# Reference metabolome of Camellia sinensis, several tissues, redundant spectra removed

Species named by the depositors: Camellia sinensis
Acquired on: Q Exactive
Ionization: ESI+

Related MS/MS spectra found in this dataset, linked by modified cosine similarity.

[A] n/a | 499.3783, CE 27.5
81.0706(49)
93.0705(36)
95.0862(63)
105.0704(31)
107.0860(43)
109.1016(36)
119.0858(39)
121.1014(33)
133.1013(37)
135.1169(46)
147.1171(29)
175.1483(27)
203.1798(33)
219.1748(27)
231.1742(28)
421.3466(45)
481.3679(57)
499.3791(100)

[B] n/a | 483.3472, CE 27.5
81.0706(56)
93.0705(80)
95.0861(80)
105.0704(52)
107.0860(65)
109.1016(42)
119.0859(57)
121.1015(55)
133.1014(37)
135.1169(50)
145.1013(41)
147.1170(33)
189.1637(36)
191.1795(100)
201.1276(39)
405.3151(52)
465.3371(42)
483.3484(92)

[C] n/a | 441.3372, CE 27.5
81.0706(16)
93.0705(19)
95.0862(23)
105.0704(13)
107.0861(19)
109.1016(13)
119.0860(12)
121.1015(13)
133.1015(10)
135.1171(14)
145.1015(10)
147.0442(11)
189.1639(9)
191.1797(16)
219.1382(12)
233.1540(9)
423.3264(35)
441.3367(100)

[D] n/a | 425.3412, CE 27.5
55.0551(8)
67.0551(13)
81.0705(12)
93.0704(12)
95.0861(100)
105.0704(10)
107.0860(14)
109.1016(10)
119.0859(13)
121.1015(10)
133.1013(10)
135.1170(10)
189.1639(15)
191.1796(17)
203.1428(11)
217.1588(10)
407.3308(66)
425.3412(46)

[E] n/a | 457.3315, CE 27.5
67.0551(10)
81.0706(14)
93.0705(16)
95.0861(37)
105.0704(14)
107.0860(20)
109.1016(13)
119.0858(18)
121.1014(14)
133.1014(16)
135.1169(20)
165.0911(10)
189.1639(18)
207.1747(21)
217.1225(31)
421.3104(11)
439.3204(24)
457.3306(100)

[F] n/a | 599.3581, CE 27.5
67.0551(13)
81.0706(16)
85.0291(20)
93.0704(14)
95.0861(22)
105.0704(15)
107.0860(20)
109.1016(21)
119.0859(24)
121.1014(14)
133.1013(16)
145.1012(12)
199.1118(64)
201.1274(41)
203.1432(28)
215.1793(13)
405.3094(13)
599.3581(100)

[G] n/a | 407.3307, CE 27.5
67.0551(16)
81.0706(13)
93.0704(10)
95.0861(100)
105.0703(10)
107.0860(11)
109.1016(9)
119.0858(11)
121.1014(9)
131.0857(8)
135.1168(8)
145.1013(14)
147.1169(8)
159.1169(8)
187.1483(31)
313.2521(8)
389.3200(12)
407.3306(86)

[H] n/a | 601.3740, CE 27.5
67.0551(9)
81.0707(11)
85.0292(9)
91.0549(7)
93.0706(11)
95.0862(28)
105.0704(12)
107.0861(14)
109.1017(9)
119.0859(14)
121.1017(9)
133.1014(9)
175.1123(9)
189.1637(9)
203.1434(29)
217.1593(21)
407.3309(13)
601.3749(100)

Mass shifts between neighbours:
A = B +CH4 (16.0311)
B = C +C2H2O (42.0100)
C = D +O (15.9960)
E = C +O (15.9943)
F = C +C6H6O5 (158.0209)
D = G +H2O (18.0105)
H = D +C6H8O6 (176.0328)

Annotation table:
A: [M+H]+ of C32H50O4. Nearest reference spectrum 2a-Acetoxy-3,22-stictandione, CC(=O)OC1CC2(C)C(CCC3(C)C2CCC2C4(C)CCC(C)(C)C(=O)C4CCC23C)C(C)(C)C1=O; the fit is partial, so an isomer is as likely.
B: A -CH4, so C31H46O4 as [M+H]+; structure inferred from the neighbour only.
C: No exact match. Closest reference: a known compound, C=C(C)C1CCC2(COC(C)=O)CCC3(C)C(CCC4C5(C)CCC(=O)C(C)(C)C5CCC43C)C12 ([M+H]+ 483.3833), shifted by -42.0470 (-C3H6). Likely C29H44O3, observed as [M+H]+. Treat the relationship as a lead only.
D: Ion formula C29H45O2+; adduct and structure open.
E: Level 3: related to the [M+H]+ ion of a known compound, CC(=CCCC(C)C1CCC2(C)C3=CCC4C(C)(C)C(=O)CCC4(C)C3CCC12C)C(=O)O, with +O -CH2 (+1.9793 Da). Ion C29H45O4+, neutral C29H44O4. The formula is firmer than the structure.
F: Ion formula probably C35H51O8+.
G: Ion formula C29H43O+; adduct and structure open.
H: Level 3: related to the [M+H]+ ion of a known compound, CC(=O)OCC1(C)C(OC(C)=O)CCC2(C)CC3CCC4C(=CC(=O)C5C(C)(C)C(OC(C)=O)CCC45C)CC3(C)CC21, with +O -CH2 (+1.9793 Da). So [M+H]+ of C35H52O8. The link is tentative.
